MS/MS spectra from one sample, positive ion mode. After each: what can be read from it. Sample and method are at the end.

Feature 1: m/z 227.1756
strong (>30%): 100.112 [C6H14N+] 209.165 [C12H21N2O+ (H2O lost)] 227.176 [precursor]
weak (<5%): 83.086
ID: Composition C12H23N2O2+; not identified further. RT 2.5 min.

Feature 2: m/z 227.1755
strong (>30%): 100.112 [C6H14N+] 209.165 [C12H21N2O+ (H2O lost)] 227.176 [precursor]
weak (<5%): 83.086 182.081 209.095
ID: Composition C12H23N2O2+; not identified further. RT 2.0 min.

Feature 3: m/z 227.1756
strong (>30%): 100.112 [C6H14N+] 209.165 [C12H21N2O+ (H2O lost)] 227.176 [precursor]
weak (<5%): 83.086 126.055 [C6H8NO2+] 139.087
ID: Composition C12H23N2O2+; not identified further. RT 2.4 min.

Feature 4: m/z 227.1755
strong (>30%): 100.112 [C6H14N+] 209.165 [C12H21N2O+ (H2O lost)] 227.176 [precursor]
medium (5-30%): 96.081 [C6H10N+]
weak (<5%): 83.086 114.092 140.071 182.081
ID: Composition C12H23N2O2+; not identified further. RT 2.6 min.

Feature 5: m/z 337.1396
strong (>30%): 319.129 [C16H19N2O5+ (H2O lost)] 337.140 [precursor]
medium (5-30%): 301.118 [C16H17N2O4+ (2 H2O lost)]
weak (<5%): 241.097 [C14H13N2O2+ (C2H8O4 lost)] 246.101 273.123 274.107 [C15H16NO4+ (CH5NO2 lost)] 275.140 [C15H19N2O3+ (CH2O3 lost)] 277.117 283.107 [C16H15N2O3+ (3 H2O lost)] 291.134 [C15H19N2O4+ (CH2O2 lost)] 319.092 319.166 320.113 [C16H18NO6+ (NH3 lost)]
ID: C16H21N2O6+; most likely C16H20N2O6 as [M+H]+. No structure assigned. RT 2.4 min.

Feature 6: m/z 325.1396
strong (>30%): 307.129 [C15H19N2O5+ (H2O lost)] 325.140 [precursor]
medium (5-30%): 221.130 [C12H17N2O2+] 244.097 [C14H14NO3+ (CH7NO3 lost)] 261.120 262.107 [C14H16NO4+ (CH5NO2 lost)] 263.139 [C14H19N2O3+ (CH2O3 lost)] 279.134 [C14H19N2O4+ (CH2O2 lost)] 289.117 290.100 293.114 [C14H17N2O5+ (CH4O lost)] 307.092 307.166 308.112
ID: Composition C15H21N2O6+; not identified further. RT 2.6 min.

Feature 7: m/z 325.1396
strong (>30%): 307.129 [C15H19N2O5+ (H2O lost)] 325.139 [precursor]
medium (5-30%): 110.060 [C6H8NO+] 166.050 [C8H8NO3+] 224.092 [C11H14NO4+] 234.113 [C13H16NO3+ (C2H5NO3 lost)] 261.125 262.107 [C14H16NO4+ (CH5NO2 lost)] 265.118 [C13H17N2O4+ (C2H4O2 lost)] 279.134 [C14H19N2O4+ (CH2O2 lost)] 289.117 290.102 [C15H16NO5+ (H2O + NH3 lost)] 307.092 308.112
ID: Composition C15H21N2O6+; not identified further. RT 2.7 min.

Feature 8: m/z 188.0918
strong (>30%): 142.086 [C7H12NO2+ (CH2O2 lost)] 146.081 [C6H12NO3+ (C2H2O lost)]
medium (5-30%): 96.045 [C5H6NO+ (C3H8O3 lost)] 100.039 [C4H6NO2+ (C4H8O2 lost)] 100.076 [C5H10NO+ (C3H4O3 lost)] 102.091 [C5H12NO+ (C3H2O3 lost)] 114.055 [C5H8NO2+ (C3H6O2 lost)] 128.071 [C6H10NO2+ (C2H4O2 lost)] 142.050 [C6H8NO3+ (C2H6O lost)] 170.081 [C8H12NO3+ (H2O lost)] 188.092 [precursor]
ID: C8H14NO4+; most likely C8H13NO4 as [M+H]+. No structure assigned. RT 2.7 min.

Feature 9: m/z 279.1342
strong (>30%): 279.135 [precursor]
medium (5-30%): 261.124 [C14H17N2O3+ (H2O lost)] 262.107 [C14H16NO4+ (NH3 lost)]
weak (<5%): 87.044 [C4H7O2+] 124.076 [C7H10NO+] 149.024 [C8H5O3+] 151.087 [C8H11N2O+] 216.102 [C13H14NO2+ (CH5NO2 lost)] 217.134 [C13H17N2O+ (CH2O3 lost)] 233.129 [C13H17N2O2+ (CH2O2 lost)] 234.113 [C13H16NO3+ (CH3NO lost)] 235.109 235.145 [C13H19N2O2+ (CO2 lost)] 261.088
ID: Composition C14H19N2O4+; not identified further. RT 2.4 min.

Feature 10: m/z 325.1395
strong (>30%): 307.130 [C15H19N2O5+ (H2O lost)] 325.140 [precursor]
medium (5-30%): 81.034 [C5H5O+] 163.043 261.123 [C14H17N2O3+ (CH2O2 + H2O lost)] 262.108 [C14H16NO4+ (CH5NO2 lost)] 279.098 [C13H15N2O5+ (C2H6O lost)] 279.134 [C14H19N2O4+ (CH2O2 lost)] 289.118 [C15H17N2O4+ (2 H2O lost)] 290.103 [C15H16NO5+ (H2O + NH3 lost)] 307.092 308.110
weak (<5%): 265.119 [C13H17N2O4+ (C2H4O2 lost)] 280.119 [C14H18NO5+ (CH3NO lost)]
ID: Composition C15H21N2O6+; not identified further. RT 2.3 min.

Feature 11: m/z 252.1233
strong (>30%): 234.113 [C13H16NO3+ (H2O lost)] 252.124 [precursor]
medium (5-30%): 207.077
weak (<5%): 206.081 206.118 216.102 [C13H14NO2+ (2 H2O lost)] 234.075
ID: C13H18NO4+; most likely C13H17NO4 as [M+H]+. No structure assigned. RT 2.3 min.

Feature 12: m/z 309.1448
strong (>30%): 291.134 [C15H19N2O4+ (H2O lost)] 309.145 [precursor]
medium (5-30%): 81.070 [C6H9+] 190.086 [C11H12NO2+] 223.108 [C11H15N2O3+ (C4H6O2 lost)] 245.128 [C14H17N2O2+ (CH2O2 + H2O lost)] 246.113 [C14H16NO3+ (CH5NO2 lost)] 248.128 [C14H18NO3+ (CH3NO2 lost)] 263.139 [C14H19N2O3+ (CH2O2 lost)] 264.124 [C14H18NO4+ (CH3NO lost)] 273.123 [C15H17N2O3+ (2 H2O lost)] 291.099 292.120
weak (<5%): 263.102 [C13H15N2O4+ (C2H6O lost)]
ID: Composition C15H21N2O5+; not identified further. RT 2.5 min.

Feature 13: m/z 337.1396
strong (>30%): 170.081 [C8H12NO3+] 319.128 [C16H19N2O5+ (H2O lost)] 337.139 [precursor]
medium (5-30%): 108.045 [C6H6NO+] 124.076 [C7H10NO+] 150.055 [C8H8NO2+] 152.071 [C8H10NO2+] 168.066 [C8H10NO3+] 273.122 291.133 [C15H19N2O4+ (CH2O2 lost)] 301.117 302.101 319.092 320.117
ID: C16H21N2O6+; most likely C16H20N2O6 as [M+H]+. No structure assigned. RT 2.7 min.

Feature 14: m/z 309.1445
strong (>30%): 309.146 [precursor]
medium (5-30%): 263.105 263.139 [C14H19N2O3+ (CH2O2 lost)] 273.088 291.098 291.134 [C15H19N2O4+ (H2O lost)]
weak (<5%): 124.112 [C8H14N+] 159.081 [C11H11O+] 245.131 246.076 [C13H12NO4+ (C2H9NO lost)] 247.108 [C13H15N2O3+ (C2H6O2 lost)] 265.119 [C13H17N2O4+ (C2H4O lost)] 273.123 [C15H17N2O3+ (2 H2O lost)] 292.122
ID: Composition C15H21N2O5+; not identified further. RT 2.1 min.

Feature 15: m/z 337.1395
strong (>30%): 319.129 [C16H19N2O5+ (H2O lost)] 337.140 [precursor]
medium (5-30%): 301.118 [C16H17N2O4+ (2 H2O lost)]
weak (<5%): 246.099 [C13H14N2O3+•] 247.110 259.107 273.124 [C15H17N2O3+ (CH2O2 + H2O lost)] 275.139 [C15H19N2O3+ (CH2O3 lost)] 283.108 [C16H15N2O3+ (3 H2O lost)] 291.135 [C15H19N2O4+ (CH2O2 lost)] 305.114 319.095 319.163 320.115
ID: C16H21N2O6+; most likely C16H20N2O6 as [M+H]+. No structure assigned. RT 2.3 min.

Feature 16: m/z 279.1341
strong (>30%): 279.135 [precursor]
medium (5-30%): 136.076 [C8H10NO+] 261.124 [C14H17N2O3+ (H2O lost)]
weak (<5%): 116.071 [C5H10NO2+] 149.023 [C8H5O3+] 215.118 [C13H15N2O+ (CH2O2 + H2O lost)] 216.102 [C13H14NO2+ (CH5NO2 lost)] 217.134 [C13H17N2O+ (CH2O3 lost)] 233.093 233.130 234.113 [C13H16NO3+ (CH3NO lost)] 243.113 [C14H15N2O2+ (2 H2O lost)] 261.085 262.107 [C14H16NO4+ (NH3 lost)]
ID: Composition C14H19N2O4+; not identified further. RT 2.1 min.

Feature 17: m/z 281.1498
strong (>30%): 281.150 [precursor]
medium (5-30%): 111.044 [C6H7O2+] 245.129 [C14H17N2O2+ (2 H2O lost)] 263.104 263.139 [C14H19N2O3+ (H2O lost)] 264.123 [C14H18NO4+ (NH3 lost)]
weak (<5%): 120.081 [C8H10N+] 166.086 [C9H12NO2+] 192.102 [C11H14NO2+ (C3H7NO2 lost)] 195.113 [C10H15N2O2+ (C4H6O2 lost)] 218.118 [C13H16NO2+ (CH5NO2 lost)] 220.097 [C12H14NO3+ (C2H7NO lost)] 235.111 246.113 [C14H16NO3+ (H2O + NH3 lost)]
ID: Ion formula probably C14H21N2O4+. RT 2.7 min.
Ranked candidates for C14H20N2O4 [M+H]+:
  NCCCC(NC(Cc1ccccc1)C(=O)O)C(=O)O 0.04
  CC(O)C1C(=O)C2C(C(=O)O)=C(CCCN=CN)CC21 0.03
  CC(O)C1C(=O)N2C(C(=O)O)=C3C(CN)CCCC3C12 0.03
  something else 0.90

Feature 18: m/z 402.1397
strong (>30%): 303.087 [C16H15O6+ (CH9NO4 lost)] 321.098 [C16H17O7+ (CH7NO3 lost)] 339.109 349.093 [C17H17O8+ (2 H2O + NH3 lost)] 349.129 367.102 [C17H19O9+ (H2O + NH3 lost)] 385.113 [C17H21O10+ (NH3 lost)]
medium (5-30%): 231.102 [C14H15O3+] 257.081 [C15H13O4+] 275.093 [C15H15O5+] 303.123 331.081 [C17H15O7+ (H9NO3 lost)] 331.119 402.141 [precursor]
ID: C17H24NO10+; most likely C17H20O10 as [M+NH4]+. No structure assigned. RT 2.4 min.

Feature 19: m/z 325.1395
strong (>30%): 307.129 [C15H19N2O5+ (H2O lost)] 325.140 [precursor]
medium (5-30%): 110.060 [C6H8NO+] 124.076 [C7H10NO+] 244.097 [C14H14NO3+ (CH7NO3 lost)] 261.125 262.106 279.097 279.134 [C14H19N2O4+ (CH2O2 lost)] 280.123 289.118 [C15H17N2O4+ (2 H2O lost)] 290.103 [C15H16NO5+ (H2O + NH3 lost)] 307.092 308.112
ID: Composition C15H21N2O6+; not identified further. RT 2.4 min.

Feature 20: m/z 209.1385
strong (>30%): 89.060 [C4H9O2+] 133.086 [C6H13O3+ (C3H8O2 lost)]
medium (5-30%): 103.075 [C5H11O2+] 151.097 [C6H15O4+ (C3H6O lost)]
weak (<5%): 87.044 [C4H7O2+] 107.071 [C4H11O3+] 109.065 191.117
ID: C9H21O5+; most likely C9H20O5 as [M+H]+. No structure assigned. RT 2.6 min.
Ranked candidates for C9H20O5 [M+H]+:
  2-[2-[2-(2-hydroxyethoxy)ethoxy]ethoxy]propan-1-ol, CC(CO)OCCOCCOCCO (in silico) 0.16
  COCCOCCOCCOCCO 0.06
  something else 0.78

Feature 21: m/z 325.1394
strong (>30%): 307.129 [C15H19N2O5+ (H2O lost)] 325.140 [precursor]
medium (5-30%): 262.106 280.117 289.118 [C15H17N2O4+ (2 H2O lost)] 290.103 [C15H16NO5+ (H2O + NH3 lost)] 307.093 308.115
weak (<5%): 145.101 [C11H13+] 261.123 [C14H17N2O3+ (CH2O2 + H2O lost)] 263.140 [C14H19N2O3+ (CH2O3 lost)] 279.134 [C14H19N2O4+ (CH2O2 lost)] 293.114 [C14H17N2O5+ (CH4O lost)] 307.166
ID: Composition C15H21N2O6+; not identified further. RT 2.1 min.

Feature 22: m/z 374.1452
strong (>30%): 247.096 [C14H15O4+] 257.080 [C15H13O4+] 275.092 [C15H15O5+ (CH9NO4 lost)] 293.103 [C15H17O6+ (CH7NO3 lost)] 303.086 311.113 [C15H19O7+ (CH5NO2 lost)] 321.097 [C16H17O7+ (2 H2O + NH3 lost)] 339.108 [C16H19O8+ (H2O + NH3 lost)] 357.119 [C16H21O9+ (NH3 lost)]
medium (5-30%): 229.086 [C14H13O3+] 231.102 [C14H15O3+] 321.060 321.134 339.071
ID: C16H24NO9+; most likely C16H20O9 as [M+NH4]+. No structure assigned. RT 2.6 min.

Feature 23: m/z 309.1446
strong (>30%): 291.134 [C15H19N2O4+ (H2O lost)] 309.145 [precursor]
medium (5-30%): 273.124 [C15H17N2O3+ (2 H2O lost)] 291.099 292.083
weak (<5%): 126.022 184.097 [C9H14NO3+] 245.130 246.076 [C13H12NO4+ (C2H9NO lost)] 263.103 [C13H15N2O4+ (C2H6O lost)] 263.140 264.086 [C13H14NO5+ (C2H7N lost)] 274.071 292.120
ID: Composition C15H21N2O5+; not identified further. RT 2.4 min.

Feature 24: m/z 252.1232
strong (>30%): 234.113 [C13H16NO3+ (H2O lost)]
medium (5-30%): 206.081 [C11H12NO3+ (C2H6O lost)] 252.124 [precursor]
weak (<5%): 162.091 188.108 190.087 216.102 234.075 235.108
ID: C13H18NO4+; most likely C13H17NO4 as [M+H]+. No structure assigned. RT 2.3 min.

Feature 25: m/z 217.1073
strong (>30%): 111.044 [C6H7O2+] 155.070 [C8H11O3+ (C2H6O2 lost)] 173.081 [C8H13O4+ (C2H4O lost)] 217.106 [precursor]
medium (5-30%): 83.049 [C5H7O+] 89.060 [C4H9O2+] 101.060 [C5H9O2+] 129.054 [C6H9O3+ (C4H8O2 lost)] 155.126 172.097 199.079 199.096 [C10H15O4+ (H2O lost)]
weak (<5%): 127.075 [C7H11O2+ (C3H6O3 lost)] 181.086 [C10H13O3+ (2 H2O lost)]
ID: Composition C10H17O5+; not identified further. RT 2.3 min.

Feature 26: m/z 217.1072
strong (>30%): 111.044 [C6H7O2+] 155.070 [C8H11O3+ (C2H6O2 lost)] 173.081 [C8H13O4+ (C2H4O lost)] 181.086 [C10H13O3+ (2 H2O lost)] 199.097 [C10H15O4+ (H2O lost)] 217.108 [precursor]
medium (5-30%): 83.049 [C5H7O+] 95.049 [C6H7O+] 101.060 [C5H9O2+] 113.060 [C6H9O2+] 129.055 [C6H9O3+ (C4H8O2 lost)] 135.081 [C9H11O+ (CH6O4 lost)] 137.060 [C8H9O2+ (C2H8O3 lost)] 163.076 [C10H11O2+ (3 H2O lost)]
ID: Ion formula probably C10H17O5+. RT 2.1 min.

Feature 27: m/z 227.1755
strong (>30%): 100.112 [C6H14N+] 209.165 [C12H21N2O+ (H2O lost)] 227.176 [precursor]
weak (<5%): 83.086 [C6H11+]
ID: Composition C12H23N2O2+; not identified further. RT 2.1 min.

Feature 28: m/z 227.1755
strong (>30%): 100.112 [C6H14N+] 209.165 [C12H21N2O+ (H2O lost)] 227.175 [precursor]
weak (<5%): 83.086 [C6H11+] 182.118
ID: Composition C12H23N2O2+; not identified further. RT 2.2 min.

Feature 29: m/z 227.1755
strong (>30%): 100.112 [C6H14N+] 209.165 [C12H21N2O+ (H2O lost)] 227.176 [precursor]
weak (<5%): 83.086 168.102
ID: Composition C12H23N2O2+; not identified further. RT 2.3 min.

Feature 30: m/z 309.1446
strong (>30%): 291.134 [C15H19N2O4+ (H2O lost)] 309.146 [precursor]
medium (5-30%): 263.106 273.088 273.123 [C15H17N2O3+ (2 H2O lost)] 291.098 292.119
weak (<5%): 246.113 [C14H16NO3+ (CH5NO2 lost)] 247.145 [C14H19N2O2+ (CH2O3 lost)] 263.137 264.125 274.107 [C15H16NO4+ (H2O + NH3 lost)] 291.169 291.984
ID: Composition C15H21N2O5+; not identified further. RT 2.6 min.

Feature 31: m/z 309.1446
strong (>30%): 291.134 [C15H19N2O4+ (H2O lost)] 309.145 [precursor]
medium (5-30%): 263.103 [C13H15N2O4+ (C2H6O lost)] 263.140 [C14H19N2O3+ (CH2O2 lost)] 273.123 [C15H17N2O3+ (2 H2O lost)] 291.098 292.082 292.120
weak (<5%): 124.075 [C7H10NO+] 176.107 [C11H14NO+] 245.128 [C14H17N2O2+ (CH2O2 + H2O lost)] 246.113 [C14H16NO3+ (CH5NO2 lost)] 264.085 273.088
ID: Composition C15H21N2O5+; not identified further. RT 2.3 min.

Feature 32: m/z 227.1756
strong (>30%): 100.112 [C6H14N+] 209.165 [C12H21N2O+ (H2O lost)] 227.176 [precursor]
weak (<5%): 79.055 83.086 99.044 107.049 [C7H7O+] 109.065 [C7H9O+] 117.139 139.087 151.075 163.076 167.082 210.149
ID: Composition C12H23N2O2+; not identified further. RT 2.7 min.

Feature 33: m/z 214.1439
strong (>30%): 196.133 [C11H18NO2+ (H2O lost)] 214.143 [precursor]
medium (5-30%): 95.049 [C6H7O+] 136.112 [C9H14N+ (C2H6O3 lost)] 168.102 [C9H14NO2+ (C2H6O lost)] 178.123 [C11H16NO+ (2 H2O lost)] 196.062 196.078 196.095
weak (<5%): 86.096 [C5H12N+] 150.091 [C9H12NO+ (C2H8O2 lost)] 150.128 [C10H16N+ (CH2O2 + H2O lost)] 168.139 [C10H18NO+ (CH2O2 lost)] 178.086
ID: C11H20NO3+; most likely C11H19NO3 as [M+H]+. No structure assigned. RT 2.5 min.

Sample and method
Source given for the study: environmental samples
Acquired on: Q Exactive
Setting: coral reef
Material: reef water dissolved organic matter
Title: Moorea2021 Diel PearlJam Recharge
